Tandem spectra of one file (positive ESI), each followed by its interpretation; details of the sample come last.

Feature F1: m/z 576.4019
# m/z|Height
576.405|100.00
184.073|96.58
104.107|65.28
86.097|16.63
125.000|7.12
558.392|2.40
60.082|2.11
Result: Lipid: LPC 22:2 (C30H58NO7P, [M+H]+). The chain is known only by its carbons and double bonds. Retention 779 s.
Peak assignments: 86.097 = C5H12N+ | 104.107 = C5H14NO+ | 125.000 = C2H6O4P+ | 576.405 = precursor

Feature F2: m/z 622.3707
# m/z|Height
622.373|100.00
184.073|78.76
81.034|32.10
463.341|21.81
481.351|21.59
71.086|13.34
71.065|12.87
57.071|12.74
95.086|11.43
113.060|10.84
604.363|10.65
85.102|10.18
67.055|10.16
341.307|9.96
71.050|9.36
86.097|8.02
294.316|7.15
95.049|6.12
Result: Ion formula C30H57NO10P+; adduct and structure open. Estimated probability 0.92. Retention 780 s.
Peak assignments: 57.071 = C4H9+ | 67.055 = C5H7+ | 71.050 = C4H7O+ | 71.086 = C5H11+ | 81.034 = C5H5O+ | 85.102 = C6H13+ | 86.097 = C5H12N+ | 95.049 = C6H7O+ | 95.086 = C7H11+ | 113.060 = C6H9O2+ | 294.316 = C20H40N+ | 341.307 = C21H41O3+ | 604.363 = C30H55NO9P+ (loss of H2O) | 622.373 = precursor

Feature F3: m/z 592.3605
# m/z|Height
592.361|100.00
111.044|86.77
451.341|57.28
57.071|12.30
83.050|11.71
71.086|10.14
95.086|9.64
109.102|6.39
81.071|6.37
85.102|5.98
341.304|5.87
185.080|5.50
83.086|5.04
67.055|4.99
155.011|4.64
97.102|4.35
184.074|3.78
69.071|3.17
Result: Ion formula C29H55NO9P+; adduct and structure open. Likely class: Glycerophospholipids. Estimated probability 0.94. Retention 780 s.
Peak assignments: 57.071 = C4H9+ | 67.055 = C5H7+ | 71.086 = C5H11+ | 81.071 = C6H9+ | 83.050 = C5H7O+ | 83.086 = C6H11+ | 85.102 = C6H13+ | 95.086 = C7H11+ | 97.102 = C7H13+ | 109.102 = C8H13+ | 111.044 = C6H7O2+ | 155.011 = C3H8O5P+ | 592.361 = precursor

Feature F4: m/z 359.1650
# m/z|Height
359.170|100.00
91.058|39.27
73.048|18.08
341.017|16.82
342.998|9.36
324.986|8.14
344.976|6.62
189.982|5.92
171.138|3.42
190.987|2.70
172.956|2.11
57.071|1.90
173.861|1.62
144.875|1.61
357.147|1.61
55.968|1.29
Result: Unknown. Retention 781 s.

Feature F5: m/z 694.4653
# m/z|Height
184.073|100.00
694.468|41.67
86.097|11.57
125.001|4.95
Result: [M]+ of PC 27:1;O2, C35H69NO10P. Estimated probability 0.98. Retention 783 s.
Peak assignments: 86.097 = C5H12N+ | 125.001 = C2H6O4P+ | 694.468 = precursor

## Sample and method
Source: Mus musculus
MS platform: Q Exactive
Genotype: wild type
Material: whole brain
Method: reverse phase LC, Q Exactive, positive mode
Extract: chloroform lipid extract, 3x diluted
Dataset: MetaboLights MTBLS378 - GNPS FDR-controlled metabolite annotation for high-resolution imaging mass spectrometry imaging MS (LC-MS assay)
